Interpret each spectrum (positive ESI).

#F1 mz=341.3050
57.0339;188 [C3H5O+]
57.0703;478 [C4H9+]
67.0546;142 [C5H7+]
71.0857;359 [C5H11+]
81.0700;150 [C6H9+]
83.0856;191 [C6H11+]
85.1013;241 [C6H13+]
95.0854;204 [C7H11+]
97.1010;161 [C7H13+]
341.3042;999 [C21H41O3+ precursor]
ID: Composition C21H41O3+; not identified further. Likely class: Glycerolipids. (p = 1.00). Observed at 6.8 min.

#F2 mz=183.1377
55.0546;134 [C4H7+]
57.0703;180 [C4H9+]
68.9974;124 [C3HO2+]
69.0701;100 [C5H9+]
71.0130;690 [C3H3O2+]
81.0699;181 [C6H9+]
95.0854;122 [C7H11+ (loss of C4H8O2)]
99.0441;162 [C5H7O2+ (loss of C6H12)]
113.0596;261 [C6H9O2+ (loss of C5H10)]
183.1377;999 [C11H19O2+ precursor]
ID: Composition C11H19O2+; not identified further. (p = 1.00). Observed at 6.9 min.

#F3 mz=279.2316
67.0545;795 [C5H7+]
69.0701;637 [C5H9+]
81.0700;999 [C6H9+]
93.0698;562 [C7H9+]
95.0854;944 [C7H11+]
107.0853;413 [C8H11+]
109.1010;540 [C8H13+]
135.1167;437 [C10H15+]
153.1271;500 [C10H17O+]
279.2315;710 [C18H31O2+ precursor]
ID: Composition C18H31O2+; not identified further. Likely class: Fatty Acyls. (p = 1.00). Observed at 6.9 min.

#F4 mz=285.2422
57.0339;172 [C3H5O+]
57.0703;519 [C4H9+]
69.0701;138 [C5H9+]
71.0858;427 [C5H11+]
81.0700;200 [C6H9+]
85.1012;266 [C6H13+]
95.0855;337 [C7H11+]
109.1012;168 [C8H13+]
229.2161;107 [C14H29O2+ (loss of C3H4O)]
285.2432;999 [C17H33O3+ precursor]
ID: [M+H-H2O]+ of MG 14:0, C17H34O4; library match, given at the level the spectrum supports. Compound class: monoacylglycerol. Observed at 6.9 min.

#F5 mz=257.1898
129.0698;58 [C10H9+]
131.0854;73 [C10H11+]
145.1010;54 [C11H13+]
169.1010;68 [C13H13+ (loss of C5H12O)]
173.1320;72 [C13H17+ (loss of C5H8O)]
183.1165;61 [C14H15+ (loss of C4H10O)]
213.1634;149 [C16H21+ (loss of C2H4O)]
215.1791;110 [C16H23+ (loss of C2H2O)]
239.1792;260 [C18H23+ (loss of H2O)]
257.1896;999 [C18H25O+ precursor]
ID: Composition C18H25O+; not identified further. (p = 1.00). Observed at 7.0 min.

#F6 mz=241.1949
129.0698;68 [C10H9+]
131.0853;100 [C10H11+]
145.1012;65 [C11H13+ (loss of C7H12)]
157.1009;114 [C12H13+ (loss of C6H12)]
159.1169;113 [C12H15+ (loss of C6H10)]
171.1168;302 [C13H15+ (loss of C5H10)]
173.1321;74 [C13H17+ (loss of C5H8)]
185.1325;111 [C14H17+ (loss of C4H8)]
199.1479;115 [C15H19+ (loss of C3H6)]
241.1950;999 [C18H25+ precursor]
ID: Composition C18H25+; not identified further. (p = 0.99). Observed at 7.2 min.

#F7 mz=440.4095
57.0702;60 [C4H9+]
62.0604;232 [C2H8NO+]
81.0699;45 [C6H9+]
85.0648;98 [C5H9O+]
102.0913;237 [C5H12NO+]
123.1167;56 [C9H15+]
283.2630;667 [C18H35O2+]
300.2898;137 [C18H38NO2+]
340.3208;839 [C21H42NO2+]
440.4095;999 [C27H54NO3+ precursor]
ID: Ion C27H54NO3+, likely [M+H]+ of C27H53NO3; structure open. (p = 0.98). Observed at 7.3 min.
Structure candidates for C27H53NO3 [M+H]+, most likely first: CCCCCCCCCCCCCCCC(=O)OCCN1C(C)(C)CC(O)CC1(C)C (in silico): 0.20; other: 0.80

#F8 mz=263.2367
67.0545;490 [C5H7+]
81.0699;730 [C6H9+]
93.0700;185 [C7H9+]
95.0854;799 [C7H11+]
109.1011;499 [C8H13+]
121.1007;156 [C9H13+]
123.1166;316 [C9H15+]
133.1008;179 [C10H13+]
245.2263;391 [C18H29+ (loss of H2O)]
263.2367;999 [C18H31O+ precursor]
ID: Composition C18H31O+; not identified further. Likely class: Fatty Acyls. (p = 1.00). Observed at 7.3 min.

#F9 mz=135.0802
53.0391;65 [C4H5+ (loss of C5H6O)]
77.0386;21
79.0543;92 [C6H7+ (loss of C3H4O)]
91.0541;40
93.0699;136 [C7H9+ (loss of C2H2O)]
95.0491;526 [C6H7O+ (loss of C3H4)]
105.0447;59
107.0491;999 [C7H7O+ (loss of C2H4)]
107.0855;112 [C8H11+ (loss of CO)]
135.0803;529 [C9H11O+ precursor]
ID: Composition C9H11O+; not identified further. (p = 1.00). Observed at 7.4 min.

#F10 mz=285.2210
57.0705;106 [C4H9+]
60.0811;225
67.0544;85 [C5H7+]
95.0490;121 [C6H7O+]
131.0849;66 [C10H11+]
169.1002;82 [C13H13+]
185.1328;73 [C14H17+]
267.2104;486 [C20H27+ (loss of H2O)]
281.1746;63
285.2206;999 [C20H29O+ precursor]
ID: Composition C20H29O+; not identified further. (p = 0.96). Observed at 7.5 min.

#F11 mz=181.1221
57.0703;155 [C4H9+]
83.0492;249 [C5H7O+ (loss of C6H10O)]
95.0490;70 [C6H7O+ (loss of C5H10O)]
97.0648;107 [C6H9O+ (loss of C5H8O)]
121.1011;84 [C9H13+ (loss of C2H4O2)]
125.0596;637 [C7H9O2+ (loss of C4H8)]
145.1010;94 [C11H13+ (loss of 2 H2O)]
163.1116;999 [C11H15O+ (loss of H2O)]
166.0776;89
181.1220;358 [C11H17O2+ precursor]
ID: Composition C11H17O2+; not identified further. (p = 1.00). Observed at 7.5 min.

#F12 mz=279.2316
67.0545;645 [C5H7+]
81.0699;999 [C6H9+]
93.0698;241 [C7H9+]
95.0854;847 [C7H11+]
107.0854;248 [C8H11+]
109.1011;348 [C8H13+]
121.1011;310 [C9H13+]
135.1167;245 [C10H15+]
163.1116;152 [C11H15O+]
279.2320;442 [C18H31O2+ precursor]
ID: Composition C18H31O2+; not identified further. Likely class: Fatty Acyls. (p = 1.00). Observed at 7.5 min.

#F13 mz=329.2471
81.0701;185 [C6H9+]
93.0698;185 [C7H9+]
95.0854;168 [C7H11+]
107.0855;143 [C8H11+]
121.1011;177 [C9H13+]
131.0854;144 [C10H11+]
133.1010;184 [C10H13+]
147.1167;150 [C11H15+]
161.1323;158 [C12H17+]
329.2472;999 [C22H33O2+ precursor]
ID: Composition C22H33O2+; not identified further. Likely class: Fatty Acyls. (p = 1.00). Observed at 7.8 min.

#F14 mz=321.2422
69.0700;55 [C5H9+]
81.0698;71 [C6H9+]
93.0699;51 [C7H9+]
95.0854;74 [C7H11+]
121.1011;58 [C9H13+]
123.0804;345 [C8H11O+]
179.1430;54 [C12H19O+]
265.1800;258 [C16H25O3+ (loss of C4H8)]
303.2316;66 [C20H31O2+ (loss of H2O)]
321.2422;999 [C20H33O3+ precursor]
ID: Composition C20H33O3+; not identified further. (p = 1.00). Observed at 7.8 min.

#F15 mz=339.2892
55.0547;229 [C4H7+]
57.0339;193 [C3H5O+]
67.0545;186 [C5H7+]
69.0701;405 [C5H9+]
81.0700;227 [C6H9+]
83.0856;348 [C6H11+]
95.0855;365 [C7H11+]
97.1011;267 [C7H13+]
121.1012;201 [C9H13+]
339.2892;999 [C21H39O3+ precursor]
ID: Ion C21H39O3+, likely [M+H-H2O]+ of C21H40O4; structure open. (p = 0.98). Observed at 7.9 min.

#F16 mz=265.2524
69.0701;438 [C5H9+]
81.0700;345 [C6H9+]
83.0857;365 [C6H11+]
95.0855;352 [C7H11+]
97.1010;306 [C7H13+]
109.1011;249 [C8H13+]
121.1012;432 [C9H13+]
135.1166;421 [C10H15+]
247.2423;350 [C18H31+ (loss of H2O)]
265.2526;999 [C18H33O+ precursor]
ID: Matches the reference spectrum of FA 18:1: C18H34O2, ion [M+H-H2O]+. The chain is known only by its carbons and double bonds. Observed at 8.0 min.

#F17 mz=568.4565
62.0604;53 [C2H8NO+]
81.0701;193 [C6H9+]
84.0810;102 [C5H10N+]
102.0913;418 [C5H12NO+]
123.1167;303 [C9H15+]
166.9580;50
311.2938;724 [C20H39O2+]
368.3521;999 [C23H46NO2+]
475.8875;51
568.4553;253 [C33H62NO6+ precursor]
ID: Composition C33H62NO6+; not identified further. (p = 0.99). Observed at 8.2 min.

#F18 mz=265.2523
69.0701;706 [C5H9+]
81.0699;643 [C6H9+]
83.0855;610 [C6H11+]
95.0854;743 [C7H11+]
97.1011;709 [C7H13+]
109.1011;366 [C8H13+]
121.1011;471 [C9H13+]
135.1166;422 [C10H15+]
247.2415;511 [C18H31+ (loss of H2O)]
265.2523;999 [C18H33O+ precursor]
ID: C18H34O2, seen as [M+H-H2O]+: FA 18:1. Observed at 8.4 min.

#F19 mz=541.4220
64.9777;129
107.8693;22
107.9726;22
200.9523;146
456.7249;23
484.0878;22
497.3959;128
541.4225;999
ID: Unassigned. Observed at 9.0 min.

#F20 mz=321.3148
57.0703;213 [C4H9+]
69.0701;538 [C5H9+]
81.0700;384 [C6H9+]
83.0856;493 [C6H11+]
95.0854;380 [C7H11+]
97.1011;478 [C7H13+]
109.1011;344 [C8H13+]
111.1167;215 [C8H15+]
303.3032;276
321.3149;999 [C22H41O+ precursor]
ID: Composition C22H41O+; not identified further. Likely class: Fatty Acyls. (p = 1.00). Observed at 9.1 min.

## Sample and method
Source given for the study: environmental samples
Mass spectrometer: Q Exactive
Method: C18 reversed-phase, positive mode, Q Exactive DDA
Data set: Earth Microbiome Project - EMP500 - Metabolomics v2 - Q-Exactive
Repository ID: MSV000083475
